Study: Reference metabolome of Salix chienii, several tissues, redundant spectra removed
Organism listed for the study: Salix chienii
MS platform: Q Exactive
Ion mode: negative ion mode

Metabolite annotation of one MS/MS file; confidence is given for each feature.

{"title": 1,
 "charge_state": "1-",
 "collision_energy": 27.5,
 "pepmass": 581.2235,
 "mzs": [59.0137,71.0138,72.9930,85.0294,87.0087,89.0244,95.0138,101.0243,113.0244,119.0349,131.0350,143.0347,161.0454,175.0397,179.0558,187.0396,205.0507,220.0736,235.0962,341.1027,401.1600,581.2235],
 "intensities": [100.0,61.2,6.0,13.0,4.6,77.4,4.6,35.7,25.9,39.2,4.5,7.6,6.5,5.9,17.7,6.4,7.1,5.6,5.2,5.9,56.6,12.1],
 "label": ["C2H3O2-","C3H3O2-","C2HO3-","C4H5O2-","C3H3O3-","C3H5O3-","C5H3O2-","C4H5O3-","C5H5O3-","C4H7O4-","C5H7O4-","C6H7O4-","C6H9O5-","C10H7O3-","C6H11O6-","C11H7O3-","C11H9O4-","","","C19H17O6-","C22H25O7-","precursor"]}
Assignment: Likely formula C28H38O13 ([M-H]-, ion C28H37O13-). (p = 0.99).
Chance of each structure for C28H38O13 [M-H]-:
- Lyoniresinol 9'-glucoside, COc1cc(C2c3c(cc(OC)c(O)c3OC)CC(CO)C2COC2OC(CO)C(O)C(O)C2O)cc(OC)c1O (0.08)
- Lyoniresinol 9-glucoside, COc1cc(C2c3c(cc(OC)c(O)c3OC)CC(COC3OC(CO)C(O)C(O)C3O)C2CO)cc(OC)c1O (0.03)
- COc1cc(CC2COC(c3cc(OC)c(O)c(OC)c3)C2COC2OC(CO)C(O)C(O)C2O)cc(OC)c1O (0.03)
- other (0.86)

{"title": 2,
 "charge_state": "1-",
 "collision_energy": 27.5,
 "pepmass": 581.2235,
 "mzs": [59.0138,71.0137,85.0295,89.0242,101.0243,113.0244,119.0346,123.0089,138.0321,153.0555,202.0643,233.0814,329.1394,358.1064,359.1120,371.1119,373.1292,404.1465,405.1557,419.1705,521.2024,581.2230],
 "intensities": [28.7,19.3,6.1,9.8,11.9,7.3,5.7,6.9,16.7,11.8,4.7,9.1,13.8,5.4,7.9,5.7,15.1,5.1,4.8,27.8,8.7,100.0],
 "label": ["C2H3O2-","C3H3O2-","C4H5O2-","C3H5O3-","C4H5O3-","C5H5O3-","C4H7O4-","","C7H6O3-•","C8H9O3-","C12H10O3-•","C13H13O4-","C19H21O5-","C19H18O7-•","","","C20H21O7-","","C21H25O8-","C22H27O8-","C26H33O11-","precursor"]}
Assignment: Ion formula C28H37O13-; adduct and structure open. (p = 1.00)

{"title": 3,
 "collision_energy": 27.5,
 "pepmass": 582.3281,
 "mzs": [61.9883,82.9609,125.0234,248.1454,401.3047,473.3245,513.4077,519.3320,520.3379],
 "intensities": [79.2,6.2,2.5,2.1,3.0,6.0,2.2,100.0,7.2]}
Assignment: Unassigned.

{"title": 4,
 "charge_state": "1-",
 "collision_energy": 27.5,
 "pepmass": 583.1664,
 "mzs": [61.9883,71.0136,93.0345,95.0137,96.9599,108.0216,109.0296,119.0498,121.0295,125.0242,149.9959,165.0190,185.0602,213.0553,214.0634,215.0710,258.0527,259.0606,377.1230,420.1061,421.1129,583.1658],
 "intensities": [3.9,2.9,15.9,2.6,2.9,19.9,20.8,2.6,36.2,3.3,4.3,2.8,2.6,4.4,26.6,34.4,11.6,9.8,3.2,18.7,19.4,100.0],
 "label": ["","C3H3O2-","C6H5O-","C5H3O2-","","C6H4O2-•","C6H5O2-","C8H7O-","C7H5O2-","C6H5O3-","","C8H5O4-","C12H9O2-","C13H9O3-","C13H10O3-•","C13H11O3-","C14H10O5-•","C14H11O5-","","C20H20O10-•","C20H21O10-","precursor"]}
Assignment: Ion formula C26H31O15-; adduct and structure open. (p = 1.00)

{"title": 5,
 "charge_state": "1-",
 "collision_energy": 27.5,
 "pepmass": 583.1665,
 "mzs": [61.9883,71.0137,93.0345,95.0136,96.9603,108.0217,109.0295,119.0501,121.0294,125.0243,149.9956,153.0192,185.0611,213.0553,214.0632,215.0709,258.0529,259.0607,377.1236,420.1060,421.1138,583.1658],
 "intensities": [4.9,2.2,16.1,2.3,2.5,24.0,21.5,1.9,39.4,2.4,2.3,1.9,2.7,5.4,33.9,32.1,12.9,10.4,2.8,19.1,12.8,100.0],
 "label": ["","C3H3O2-","C6H5O-","C5H3O2-","","C6H4O2-•","C6H5O2-","C8H7O-","C7H5O2-","C6H5O3-","","C7H5O4-","C12H9O2-","C13H9O3-","C13H10O3-•","C13H11O3-","C14H10O5-•","C14H11O5-","C19H21O8-","C20H20O10-•","C20H21O10-","precursor"]}
Assignment: Ion formula C26H31O15-; adduct and structure open. (p = 1.00)

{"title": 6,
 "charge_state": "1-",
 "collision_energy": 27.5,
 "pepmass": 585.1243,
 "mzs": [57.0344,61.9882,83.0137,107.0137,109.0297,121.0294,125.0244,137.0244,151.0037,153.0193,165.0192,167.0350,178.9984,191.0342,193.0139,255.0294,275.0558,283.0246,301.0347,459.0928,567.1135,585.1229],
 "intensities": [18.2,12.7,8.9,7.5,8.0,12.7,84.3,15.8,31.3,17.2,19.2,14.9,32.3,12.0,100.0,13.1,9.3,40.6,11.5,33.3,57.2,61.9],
 "label": ["C3H5O-","","C4H3O2-","","C6H5O2-","C7H5O2-","C6H5O3-","C7H5O3-","","C7H5O4-","C8H5O4-","C8H7O4-","","","C9H5O5-","","C14H11O6-","","C15H9O7-","C22H19O11-","C28H23O13-","precursor"]}
Assignment: Ion formula C28H25O14-; adduct and structure open. (p = 1.00)

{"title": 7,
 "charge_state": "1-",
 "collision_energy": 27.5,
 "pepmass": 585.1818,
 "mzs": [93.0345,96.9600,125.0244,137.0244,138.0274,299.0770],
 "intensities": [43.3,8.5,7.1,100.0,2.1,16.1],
 "label": ["C6H5O-","","C6H5O3-","C7H5O3-","","C13H15O8-"]}
Assignment: Ion formula C26H33O15-; adduct and structure open. (p = 1.00)

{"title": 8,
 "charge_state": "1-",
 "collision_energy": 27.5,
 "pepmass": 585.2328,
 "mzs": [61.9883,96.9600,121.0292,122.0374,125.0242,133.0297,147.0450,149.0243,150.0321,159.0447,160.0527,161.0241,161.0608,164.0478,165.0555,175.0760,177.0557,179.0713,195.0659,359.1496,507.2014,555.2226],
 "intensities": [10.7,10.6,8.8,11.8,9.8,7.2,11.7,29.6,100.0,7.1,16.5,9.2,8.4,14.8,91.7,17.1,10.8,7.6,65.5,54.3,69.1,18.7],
 "label": ["","","C7H5O2-","C7H6O2-•","C6H5O3-","C8H5O2-","C9H7O2-","C8H5O3-","C8H6O3-•","C10H7O2-","C10H8O2-•","C9H5O3-","C10H9O2-","C9H8O3-•","C9H9O3-","C11H11O2-","C10H9O3-","C10H11O3-","C10H11O4-","C20H23O6-","C29H31O8-","C30H35O10-"]}
Assignment: Ion formula C31H37O11-; adduct and structure open. (p = 0.98)
